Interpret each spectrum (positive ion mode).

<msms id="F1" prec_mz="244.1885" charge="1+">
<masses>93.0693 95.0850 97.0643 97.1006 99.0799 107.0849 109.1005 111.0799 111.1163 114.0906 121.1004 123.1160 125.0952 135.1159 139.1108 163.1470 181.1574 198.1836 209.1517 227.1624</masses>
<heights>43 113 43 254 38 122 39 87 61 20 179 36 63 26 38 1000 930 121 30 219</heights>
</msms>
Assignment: Composition C13H26NO3+; not identified further. Estimated probability 1.00. Eluted at 1633 s.
Peak formulas, by exact mass: m/z 227.1624 C13H23O3+ (NH3 lost); m/z 198.1836 C12H24NO+ (CH2O2 lost); m/z 181.1574 C12H21O+ (CH5NO2 lost); m/z 163.1470 C12H19+ (CH7NO3 lost); m/z 125.0952 C8H13O+; m/z 121.1004 C9H13+; m/z 111.1163 C8H15+; m/z 111.0799 C7H11O+; m/z 107.0849 C8H11+; m/z 97.1006 C7H13+; m/z 97.0643 C6H9O+; m/z 95.0850 C7H11+; m/z 93.0693 C7H9+

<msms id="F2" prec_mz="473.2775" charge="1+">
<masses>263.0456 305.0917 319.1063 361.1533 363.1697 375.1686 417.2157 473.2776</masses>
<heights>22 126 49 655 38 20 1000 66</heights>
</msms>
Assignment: C28H42O4P+; most likely C28H41O4P as [M+H]+. No structure assigned. Class: Organic phosphoric acids and derivatives. Estimated probability 0.92. Eluted at 1684 s.
Peak formulas, by exact mass: m/z 473.2776 C28H42O4P+ (precursor); m/z 417.2157 C24H34O4P+ (C4H8 lost); m/z 361.1533 C20H26O4P+; m/z 319.1063 C17H20O4P+; m/z 305.0917 C16H18O4P+
Chance of each structure for C28H41O4P [M+H]+: CC(C)(C)c1cc2c(c(C(C)(C)C)c1)OP(=O)(O)Oc1c-2cc(C(C)(C)C)cc1C(C)(C)C 49%; CCCc1cc2c(c(C(C)(C)C)c1)OP(=O)(O)Oc1c(cc(CCC)cc1C(C)(C)C)CC2 3%; not listed 48%

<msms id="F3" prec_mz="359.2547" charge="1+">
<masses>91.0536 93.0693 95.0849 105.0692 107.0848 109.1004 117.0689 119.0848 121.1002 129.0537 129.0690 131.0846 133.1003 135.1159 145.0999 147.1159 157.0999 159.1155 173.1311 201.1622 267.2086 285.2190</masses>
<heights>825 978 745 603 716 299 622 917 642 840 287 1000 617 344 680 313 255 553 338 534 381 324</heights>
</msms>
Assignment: Composition C23H35O3+; not identified further. Estimated probability 1.00. Eluted at 1868 s.
Peak formulas, by exact mass: m/z 285.2190 C20H29O+ (C3H6O2 lost); m/z 267.2086 C20H27+ (C3H8O3 lost); m/z 201.1622 C15H21+; m/z 173.1311 C13H17+; m/z 159.1155 C12H15+; m/z 157.0999 C12H13+; m/z 147.1159 C11H15+; m/z 145.0999 C11H13+; m/z 135.1159 C10H15+; m/z 133.1003 C10H13+; m/z 131.0846 C10H11+; m/z 129.0690 C10H9+; m/z 129.0537 C6H9O3+; m/z 121.1002 C9H13+; m/z 119.0848 C9H11+; m/z 117.0689 C9H9+; m/z 109.1004 C8H13+; m/z 107.0848 C8H11+; m/z 105.0692 C8H9+; m/z 95.0849 C7H11+; m/z 93.0693 C7H9+; m/z 91.0536 C7H7+

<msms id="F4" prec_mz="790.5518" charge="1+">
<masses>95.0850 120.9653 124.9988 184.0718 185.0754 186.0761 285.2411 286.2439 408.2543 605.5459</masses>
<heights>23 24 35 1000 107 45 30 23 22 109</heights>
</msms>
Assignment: C42H81NO10P+; most likely C42H80NO10P as [M+H]+. No structure assigned. Class: Glycerophospholipids. Estimated probability 0.91. Eluted at 1929 s.
Peak formulas, by exact mass: m/z 605.5459 C39H73O4+; m/z 184.0718 C5H15NO4P+

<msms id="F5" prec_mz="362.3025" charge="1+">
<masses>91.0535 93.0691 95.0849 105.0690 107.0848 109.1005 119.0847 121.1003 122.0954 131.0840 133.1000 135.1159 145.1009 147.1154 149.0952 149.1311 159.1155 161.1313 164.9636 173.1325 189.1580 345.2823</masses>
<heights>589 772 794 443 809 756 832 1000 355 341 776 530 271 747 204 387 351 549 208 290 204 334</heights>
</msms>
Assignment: Composition C23H40NO2+; not identified further. Estimated probability 0.99. Eluted at 1948 s.
Peak formulas, by exact mass: m/z 161.1313 C12H17+; m/z 159.1155 C12H15+; m/z 149.1311 C11H17+; m/z 149.0952 C10H13O+; m/z 147.1154 C11H15+; m/z 145.1009 C11H13+; m/z 135.1159 C10H15+; m/z 133.1000 C10H13+; m/z 131.0840 C10H11+; m/z 121.1003 C9H13+; m/z 119.0847 C9H11+; m/z 109.1005 C8H13+; m/z 107.0848 C8H11+; m/z 105.0690 C8H9+; m/z 95.0849 C7H11+; m/z 93.0691 C7H9+; m/z 91.0535 C7H7+

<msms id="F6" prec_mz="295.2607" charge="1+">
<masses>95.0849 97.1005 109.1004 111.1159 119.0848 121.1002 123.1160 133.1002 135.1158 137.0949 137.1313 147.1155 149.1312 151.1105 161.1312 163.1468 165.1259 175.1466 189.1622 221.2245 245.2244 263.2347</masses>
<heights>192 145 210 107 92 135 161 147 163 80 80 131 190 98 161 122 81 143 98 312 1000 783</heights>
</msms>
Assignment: Composition C19H35O2+; not identified further. Class: Fatty Acyls. Estimated probability 1.00. Eluted at 1954 s.
Peak formulas, by exact mass: m/z 263.2347 C18H31O+ (CH4O lost); m/z 245.2244 C18H29+ (CH6O2 lost); m/z 221.2245 C16H29+ (C3H6O2 lost); m/z 165.1259 C11H17O+; m/z 163.1468 C12H19+; m/z 161.1312 C12H17+; m/z 151.1105 C10H15O+; m/z 149.1312 C11H17+; m/z 147.1155 C11H15+; m/z 137.1313 C10H17+; m/z 137.0949 C9H13O+; m/z 135.1158 C10H15+; m/z 133.1002 C10H13+; m/z 123.1160 C9H15+; m/z 121.1002 C9H13+; m/z 119.0848 C9H11+; m/z 111.1159 C8H15+; m/z 109.1004 C8H13+; m/z 97.1005 C7H13+; m/z 95.0849 C7H11+

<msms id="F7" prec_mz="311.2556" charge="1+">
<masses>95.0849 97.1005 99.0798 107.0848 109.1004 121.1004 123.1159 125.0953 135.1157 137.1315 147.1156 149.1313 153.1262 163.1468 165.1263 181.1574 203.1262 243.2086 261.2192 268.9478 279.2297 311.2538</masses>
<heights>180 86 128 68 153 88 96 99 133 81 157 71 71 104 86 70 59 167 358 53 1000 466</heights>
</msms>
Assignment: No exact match. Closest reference: FA 18:2;O ([M+H]+ 297.2424), shifted by +14.0157 (+CH2). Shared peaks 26, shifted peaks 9. So [M+H]+ of C19H34O3. Likely change: one more CH2 (methylated form or homolog). Treat the relationship as a lead only. Eluted at 1958 s.
Peak formulas, by exact mass: m/z 311.2538 C19H35O3+ (precursor); m/z 279.2297 C18H31O2+ (CH4O lost); m/z 261.2192 C18H29O+ (CH6O2 lost); m/z 243.2086 C18H27+ (CH8O3 lost); m/z 181.1574 C12H21O+; m/z 165.1263 C11H17O+; m/z 163.1468 C12H19+; m/z 153.1262 C10H17O+; m/z 149.1313 C11H17+; m/z 147.1156 C11H15+; m/z 137.1315 C10H17+; m/z 135.1157 C10H15+; m/z 125.0953 C8H13O+; m/z 123.1159 C9H15+; m/z 121.1004 C9H13+; m/z 109.1004 C8H13+; m/z 107.0848 C8H11+; m/z 99.0798 C6H11O+; m/z 97.1005 C7H13+; m/z 95.0849 C7H11+

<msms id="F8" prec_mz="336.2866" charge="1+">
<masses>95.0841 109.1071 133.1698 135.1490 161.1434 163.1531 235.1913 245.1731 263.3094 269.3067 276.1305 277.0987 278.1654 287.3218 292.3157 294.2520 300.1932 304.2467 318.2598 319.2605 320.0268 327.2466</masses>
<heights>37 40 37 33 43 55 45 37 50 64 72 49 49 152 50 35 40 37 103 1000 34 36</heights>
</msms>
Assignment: Composition C21H38NO2+; not identified further. Estimated probability 0.99. Eluted at 1970 s.
Peak formulas, by exact mass: m/z 319.2605 C21H35O2+ (NH3 lost)

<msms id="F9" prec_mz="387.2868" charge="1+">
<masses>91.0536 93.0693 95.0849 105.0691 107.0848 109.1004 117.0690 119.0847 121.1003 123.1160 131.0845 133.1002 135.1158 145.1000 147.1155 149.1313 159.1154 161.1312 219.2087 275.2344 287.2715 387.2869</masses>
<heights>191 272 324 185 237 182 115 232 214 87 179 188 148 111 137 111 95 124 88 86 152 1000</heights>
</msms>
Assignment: Composition C25H39O3+; not identified further. Estimated probability 0.99. Eluted at 2044 s.
Peak formulas, by exact mass: m/z 387.2869 C25H39O3+ (precursor); m/z 287.2715 C21H35+; m/z 275.2344 C19H31O+; m/z 219.2087 C16H27+; m/z 161.1312 C12H17+; m/z 159.1154 C12H15+; m/z 149.1313 C11H17+; m/z 147.1155 C11H15+; m/z 145.1000 C11H13+; m/z 135.1158 C10H15+; m/z 133.1002 C10H13+; m/z 131.0845 C10H11+; m/z 123.1160 C9H15+; m/z 121.1003 C9H13+; m/z 119.0847 C9H11+; m/z 117.0690 C9H9+; m/z 109.1004 C8H13+; m/z 107.0848 C8H11+; m/z 105.0691 C8H9+; m/z 95.0849 C7H11+; m/z 93.0693 C7H9+; m/z 91.0536 C7H7+

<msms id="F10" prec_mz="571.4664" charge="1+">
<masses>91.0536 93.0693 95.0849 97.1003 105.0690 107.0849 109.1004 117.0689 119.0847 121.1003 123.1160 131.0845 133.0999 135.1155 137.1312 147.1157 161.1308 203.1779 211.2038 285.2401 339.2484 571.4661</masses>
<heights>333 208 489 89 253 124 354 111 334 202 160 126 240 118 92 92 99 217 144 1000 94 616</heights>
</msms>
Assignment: Composition C37H63O4+; not identified further. Class: Glycerolipids. Estimated probability 0.98. Eluted at 2107 s.
Peak formulas, by exact mass: m/z 571.4661 C37H63O4+ (precursor); m/z 285.2401 C17H33O3+; m/z 211.2038 C14H27O+; m/z 203.1779 C15H23+; m/z 161.1308 C12H17+; m/z 147.1157 C11H15+; m/z 137.1312 C10H17+; m/z 135.1155 C10H15+; m/z 133.0999 C10H13+; m/z 131.0845 C10H11+; m/z 123.1160 C9H15+; m/z 121.1003 C9H13+; m/z 119.0847 C9H11+; m/z 117.0689 C9H9+; m/z 109.1004 C8H13+; m/z 107.0849 C8H11+; m/z 105.0690 C8H9+; m/z 97.1003 C7H13+; m/z 95.0849 C7H11+; m/z 93.0693 C7H9+; m/z 91.0536 C7H7+

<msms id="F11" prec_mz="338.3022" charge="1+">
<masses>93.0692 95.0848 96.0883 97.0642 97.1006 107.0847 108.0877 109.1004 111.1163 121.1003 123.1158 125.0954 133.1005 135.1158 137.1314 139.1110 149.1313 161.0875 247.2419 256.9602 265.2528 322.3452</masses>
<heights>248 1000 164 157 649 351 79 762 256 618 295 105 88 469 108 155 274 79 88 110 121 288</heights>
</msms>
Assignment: Composition C21H40NO2+; not identified further. Estimated probability 0.99. Eluted at 2112 s.
Peak formulas, by exact mass: m/z 149.1313 C11H17+; m/z 139.1110 C9H15O+; m/z 137.1314 C10H17+; m/z 135.1158 C10H15+; m/z 133.1005 C10H13+; m/z 125.0954 C8H13O+; m/z 123.1158 C9H15+; m/z 121.1003 C9H13+; m/z 111.1163 C8H15+; m/z 109.1004 C8H13+; m/z 107.0847 C8H11+; m/z 97.1006 C7H13+; m/z 97.0642 C6H9O+; m/z 95.0848 C7H11+; m/z 93.0692 C7H9+
Chance of each structure for C21H36O2 [M+NH4]+: prop-2-ynyl (Z)-octadec-9-enoate, C#CCOC(=O)CCCCCCCC=CCCCCCCCC 28%; not listed 72%

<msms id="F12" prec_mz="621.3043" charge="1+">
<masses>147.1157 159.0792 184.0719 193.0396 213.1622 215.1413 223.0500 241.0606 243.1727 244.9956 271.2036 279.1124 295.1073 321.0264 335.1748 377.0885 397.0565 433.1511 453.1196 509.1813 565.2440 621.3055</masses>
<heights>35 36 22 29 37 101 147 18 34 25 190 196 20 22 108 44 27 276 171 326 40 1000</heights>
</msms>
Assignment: C33H51O7P2+; most likely C33H50O7P2 as [M+H]+. No structure assigned. Class: Benzene and substituted derivatives. Estimated probability 0.96. Eluted at 2129 s.
Peak formulas, by exact mass: m/z 621.3055 C33H51O7P2+ (precursor); m/z 565.2440 C29H43O7P2+ (C4H8 lost); m/z 509.1813 C25H35O7P2+; m/z 453.1196 C21H27O7P2+; m/z 433.1511 C19H31O7P2+; m/z 397.0565 C17H19O7P2+; m/z 377.0885 C15H23O7P2+; m/z 335.1748 C19H28O3P+; m/z 321.0264 C11H15O7P2+; m/z 295.1073 C15H20O4P+; m/z 279.1124 C15H20O3P+; m/z 271.2036 C19H27O+; m/z 244.9956 C5H11O7P2+; m/z 243.1727 C17H23O+; m/z 241.0606 C11H14O4P+; m/z 223.0500 C11H12O3P+; m/z 215.1413 C15H19O+; m/z 213.1622 C16H21+; m/z 159.0792 C11H11O+; m/z 147.1157 C11H15+
Chance of each structure for C33H50O7P2 [M+H]+: CC(C)(C)c1ccc(OP2OCC3(CO2)COP(=O)(Oc2ccc(C(C)(C)C)cc2C(C)(C)C)OC3)c(C(C)(C)C)c1 30%; CC(C)(C)c1ccc(OP2(=O)OCC3(CO2)COP(=O)(c2ccc(C(C)(C)C)cc2C(C)(C)C)OC3)c(C(C)(C)C)c1 (in silico) 4%; not listed 66%

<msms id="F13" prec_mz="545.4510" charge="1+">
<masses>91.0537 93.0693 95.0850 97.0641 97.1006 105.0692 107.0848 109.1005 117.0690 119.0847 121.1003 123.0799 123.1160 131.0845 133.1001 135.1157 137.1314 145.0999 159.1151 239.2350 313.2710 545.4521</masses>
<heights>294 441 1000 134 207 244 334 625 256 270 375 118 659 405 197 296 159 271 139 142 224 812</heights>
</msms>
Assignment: Composition C35H61O4+; not identified further. Class: Glycerolipids. Estimated probability 1.00. Eluted at 2173 s.
Peak formulas, by exact mass: m/z 545.4521 C35H61O4+ (precursor); m/z 313.2710 C19H37O3+; m/z 239.2350 C16H31O+; m/z 159.1151 C12H15+; m/z 145.0999 C11H13+; m/z 137.1314 C10H17+; m/z 135.1157 C10H15+; m/z 133.1001 C10H13+; m/z 131.0845 C10H11+; m/z 123.1160 C9H15+; m/z 123.0799 C8H11O+; m/z 121.1003 C9H13+; m/z 119.0847 C9H11+; m/z 117.0690 C9H9+; m/z 109.1005 C8H13+; m/z 107.0848 C8H11+; m/z 105.0692 C8H9+; m/z 97.1006 C7H13+; m/z 97.0641 C6H9O+; m/z 95.0850 C7H11+; m/z 93.0693 C7H9+; m/z 91.0537 C7H7+

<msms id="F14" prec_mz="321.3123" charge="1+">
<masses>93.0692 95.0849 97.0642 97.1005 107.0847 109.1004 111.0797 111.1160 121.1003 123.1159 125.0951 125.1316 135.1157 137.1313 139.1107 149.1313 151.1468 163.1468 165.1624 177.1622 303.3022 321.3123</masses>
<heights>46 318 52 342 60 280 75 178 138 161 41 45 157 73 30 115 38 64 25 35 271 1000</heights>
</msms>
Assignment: Level 3: related to the [M+H-H2O]+ ion of Lactobacillic acid, CCCCCCC1CC1CCCCCCCCCC(=O)O, with +C3H6 (+42.0470 Da). 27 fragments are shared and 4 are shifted. That gives C22H41O+. Eluted at 2190 s.
Peak formulas, by exact mass: m/z 321.3123 C22H41O+ (precursor); m/z 303.3022 C22H39+ (H2O lost); m/z 177.1622 C13H21+; m/z 165.1624 C12H21+; m/z 163.1468 C12H19+; m/z 151.1468 C11H19+; m/z 149.1313 C11H17+; m/z 139.1107 C9H15O+; m/z 137.1313 C10H17+; m/z 135.1157 C10H15+; m/z 125.1316 C9H17+; m/z 125.0951 C8H13O+; m/z 123.1159 C9H15+; m/z 121.1003 C9H13+; m/z 111.1160 C8H15+; m/z 111.0797 C7H11O+; m/z 109.1004 C8H13+; m/z 107.0847 C8H11+; m/z 97.1005 C7H13+; m/z 97.0642 C6H9O+; m/z 95.0849 C7H11+; m/z 93.0692 C7H9+

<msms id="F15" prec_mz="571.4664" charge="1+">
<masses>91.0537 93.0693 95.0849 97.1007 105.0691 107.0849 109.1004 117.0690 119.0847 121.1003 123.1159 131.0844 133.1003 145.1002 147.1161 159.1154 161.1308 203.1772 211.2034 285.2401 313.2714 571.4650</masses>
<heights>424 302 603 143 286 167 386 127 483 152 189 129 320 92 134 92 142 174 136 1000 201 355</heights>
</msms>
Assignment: Composition C37H63O4+; not identified further. Class: Glycerolipids. Estimated probability 0.98. Eluted at 2200 s.
Peak formulas, by exact mass: m/z 571.4650 C37H63O4+ (precursor); m/z 313.2714 C19H37O3+; m/z 285.2401 C17H33O3+; m/z 211.2034 C14H27O+; m/z 203.1772 C15H23+; m/z 161.1308 C12H17+; m/z 159.1154 C12H15+; m/z 147.1161 C11H15+; m/z 145.1002 C11H13+; m/z 133.1003 C10H13+; m/z 131.0844 C10H11+; m/z 123.1159 C9H15+; m/z 121.1003 C9H13+; m/z 119.0847 C9H11+; m/z 117.0690 C9H9+; m/z 109.1004 C8H13+; m/z 107.0849 C8H11+; m/z 105.0691 C8H9+; m/z 97.1007 C7H13+; m/z 95.0849 C7H11+; m/z 93.0693 C7H9+; m/z 91.0537 C7H7+

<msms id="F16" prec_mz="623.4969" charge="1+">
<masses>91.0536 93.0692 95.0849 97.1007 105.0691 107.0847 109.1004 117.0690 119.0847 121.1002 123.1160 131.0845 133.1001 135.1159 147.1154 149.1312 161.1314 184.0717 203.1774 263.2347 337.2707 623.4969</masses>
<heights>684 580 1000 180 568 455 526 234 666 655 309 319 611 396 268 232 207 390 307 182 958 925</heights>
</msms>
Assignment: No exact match. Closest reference: DG 36:6 ([M+H-H2O]+ 595.4721), shifted by +28.0313 (+C2H4). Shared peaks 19, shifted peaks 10. Ion formula C41H67O4+. Treat the relationship as a lead only. Eluted at 2223 s.
Peak formulas, by exact mass: m/z 623.4969 C41H67O4+ (precursor); m/z 203.1774 C15H23+; m/z 161.1314 C12H17+; m/z 149.1312 C11H17+; m/z 147.1154 C11H15+; m/z 135.1159 C10H15+; m/z 133.1001 C10H13+; m/z 131.0845 C10H11+; m/z 123.1160 C9H15+; m/z 121.1002 C9H13+; m/z 119.0847 C9H11+; m/z 117.0690 C9H9+; m/z 109.1004 C8H13+; m/z 107.0847 C8H11+; m/z 105.0691 C8H9+; m/z 97.1007 C7H13+; m/z 95.0849 C7H11+; m/z 93.0692 C7H9+; m/z 91.0536 C7H7+

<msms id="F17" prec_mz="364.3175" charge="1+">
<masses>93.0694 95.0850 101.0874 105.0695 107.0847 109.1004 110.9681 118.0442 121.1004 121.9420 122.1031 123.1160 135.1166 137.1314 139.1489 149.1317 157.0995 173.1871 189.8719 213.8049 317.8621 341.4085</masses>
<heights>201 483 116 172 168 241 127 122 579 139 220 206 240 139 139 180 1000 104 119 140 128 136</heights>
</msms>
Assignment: Composition C23H42NO2+; not identified further. Estimated probability 0.96. Eluted at 2263 s.
Peak formulas, by exact mass: m/z 157.0995 C12H13+; m/z 149.1317 C11H17+; m/z 137.1314 C10H17+; m/z 135.1166 C10H15+; m/z 123.1160 C9H15+; m/z 121.1004 C9H13+; m/z 109.1004 C8H13+; m/z 107.0847 C8H11+; m/z 105.0695 C8H9+; m/z 95.0850 C7H11+; m/z 93.0694 C7H9+

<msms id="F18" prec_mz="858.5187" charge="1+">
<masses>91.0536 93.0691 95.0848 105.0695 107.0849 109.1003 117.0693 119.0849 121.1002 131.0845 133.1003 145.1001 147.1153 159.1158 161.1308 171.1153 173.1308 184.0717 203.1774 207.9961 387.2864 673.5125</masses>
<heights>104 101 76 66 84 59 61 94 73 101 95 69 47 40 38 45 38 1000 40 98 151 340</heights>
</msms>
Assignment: Lipid: PS 42:9 (C48H76NO10P, [M+H]+). Eluted at 2351 s.
Peak formulas, by exact mass: m/z 387.2864 C25H39O3+; m/z 171.1153 C13H15+; m/z 147.1153 C11H15+; m/z 145.1001 C11H13+; m/z 133.1003 C10H13+; m/z 131.0845 C10H11+; m/z 121.1002 C9H13+; m/z 119.0849 C9H11+; m/z 117.0693 C9H9+; m/z 109.1003 C8H13+; m/z 107.0849 C8H11+; m/z 105.0695 C8H9+; m/z 95.0848 C7H11+; m/z 93.0691 C7H9+; m/z 91.0536 C7H7+

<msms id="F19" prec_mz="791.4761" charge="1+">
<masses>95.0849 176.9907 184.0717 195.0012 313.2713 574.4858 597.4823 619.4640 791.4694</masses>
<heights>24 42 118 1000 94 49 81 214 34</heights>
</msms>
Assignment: C42H73NaO10P+; most likely C42H73O10P as [M+Na]+. No structure assigned. Class: Glycerophospholipids. Estimated probability 0.97. Eluted at 2373 s.
Peak formulas, by exact mass: m/z 791.4694 C42H73NaO10P+ (precursor); m/z 313.2713 C19H37O3+; m/z 195.0012 C3H9NaO6P+; m/z 184.0717 C9H12O4+•; m/z 176.9907 C3H7NaO5P+

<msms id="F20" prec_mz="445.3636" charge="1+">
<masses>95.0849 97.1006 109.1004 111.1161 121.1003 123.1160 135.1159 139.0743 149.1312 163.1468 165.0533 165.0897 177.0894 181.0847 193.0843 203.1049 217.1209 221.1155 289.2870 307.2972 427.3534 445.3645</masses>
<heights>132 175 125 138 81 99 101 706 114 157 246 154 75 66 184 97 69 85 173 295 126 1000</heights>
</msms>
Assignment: Composition C29H49O3+; not identified further. Estimated probability 0.91. Eluted at 2413 s.
Peak formulas, by exact mass: m/z 445.3645 C29H49O3+ (precursor); m/z 427.3534 C29H47O2+ (H2O lost); m/z 307.2972 C21H39O+; m/z 289.2870 C21H37+; m/z 221.1155 C13H17O3+; m/z 217.1209 C14H17O2+; m/z 203.1049 C13H15O2+; m/z 193.0843 C11H13O3+; m/z 181.0847 C10H13O3+; m/z 177.0894 C11H13O2+; m/z 165.0897 C10H13O2+; m/z 165.0533 C9H9O3+; m/z 163.1468 C12H19+; m/z 149.1312 C11H17+; m/z 139.0743 C8H11O2+; m/z 135.1159 C10H15+; m/z 123.1160 C9H15+; m/z 121.1003 C9H13+; m/z 111.1161 C8H15+; m/z 109.1004 C8H13+; m/z 97.1006 C7H13+; m/z 95.0849 C7H11+

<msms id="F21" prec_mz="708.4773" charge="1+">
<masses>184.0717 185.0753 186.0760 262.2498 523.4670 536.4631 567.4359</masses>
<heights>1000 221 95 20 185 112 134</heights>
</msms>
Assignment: Lipid PS 30:0 (C36H70NO10P, [M+H]+); chains and positions are not fixed. Estimated probability 0.92. Eluted at 2417 s.
Peak formulas, by exact mass: m/z 567.4359 C30H64O7P+; m/z 536.4631 C33H62NO4+; m/z 523.4670 C33H63O4+; m/z 184.0717 C5H15NO4P+

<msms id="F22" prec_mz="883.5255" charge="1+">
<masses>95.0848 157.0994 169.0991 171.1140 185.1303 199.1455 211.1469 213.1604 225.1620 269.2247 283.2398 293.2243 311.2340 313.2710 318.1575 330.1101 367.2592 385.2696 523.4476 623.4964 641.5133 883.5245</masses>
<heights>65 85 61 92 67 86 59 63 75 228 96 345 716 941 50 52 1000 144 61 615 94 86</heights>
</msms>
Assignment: Lipid PI 38:6 (C47H79O13P, [M+H]+); chains and positions are not fixed. Estimated probability 0.95. Eluted at 2450 s.
Peak formulas, by exact mass: m/z 883.5245 C47H80O13P+ (precursor); m/z 623.4964 C34H72O7P+; m/z 523.4476 C36H59O2+; m/z 313.2710 C19H37O3+; m/z 311.2340 C22H31O+; m/z 293.2243 C22H29+; m/z 283.2398 C21H31+; m/z 269.2247 C20H29+; m/z 225.1620 C17H21+; m/z 211.1469 C16H19+; m/z 185.1303 C14H17+; m/z 169.0991 C13H13+; m/z 157.0994 C12H13+; m/z 95.0848 C7H11+

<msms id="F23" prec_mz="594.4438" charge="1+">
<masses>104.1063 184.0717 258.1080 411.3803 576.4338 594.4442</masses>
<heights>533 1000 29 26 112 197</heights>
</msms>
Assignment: [M+H]+ of LPC 23:0, C31H64NO7P (rule-based lipid annotation). Eluted at 2492 s.
Peak formulas, by exact mass: m/z 594.4442 C31H65NO7P+ (precursor); m/z 576.4338 C31H63NO6P+ (H2O lost); m/z 184.0717 C5H15NO4P+; m/z 104.1063 C5H14NO+

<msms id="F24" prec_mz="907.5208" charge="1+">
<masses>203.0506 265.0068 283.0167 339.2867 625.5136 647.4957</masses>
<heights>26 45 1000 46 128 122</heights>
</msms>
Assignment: C47H81NaO13P+; most likely C47H81O13P as [M+Na]+. No structure assigned. Class: Glycerophospholipids. Estimated probability 0.98. Eluted at 2565 s.
Peak formulas, by exact mass: m/z 339.2867 C21H39O3+; m/z 283.0167 C6H13NaO9P+; m/z 265.0068 C6H11NaO8P+

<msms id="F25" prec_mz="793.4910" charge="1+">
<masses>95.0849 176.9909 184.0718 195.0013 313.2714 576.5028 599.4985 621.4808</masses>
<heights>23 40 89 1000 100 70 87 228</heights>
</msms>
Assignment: C42H75NaO10P+; most likely C42H75O10P as [M+Na]+. No structure assigned. Class: Glycerophospholipids. Estimated probability 0.96. Eluted at 2588 s.
Peak formulas, by exact mass: m/z 313.2714 C19H37O3+; m/z 195.0013 C3H9NaO6P+; m/z 176.9909 C3H7NaO5P+

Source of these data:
Sample origin: Mus musculus
Sample: strain: C57BL/6J; method: LC-MS/MS lipidomics, HSS T3 column, Velos Orbitrap, positive mode; material: lung
Study: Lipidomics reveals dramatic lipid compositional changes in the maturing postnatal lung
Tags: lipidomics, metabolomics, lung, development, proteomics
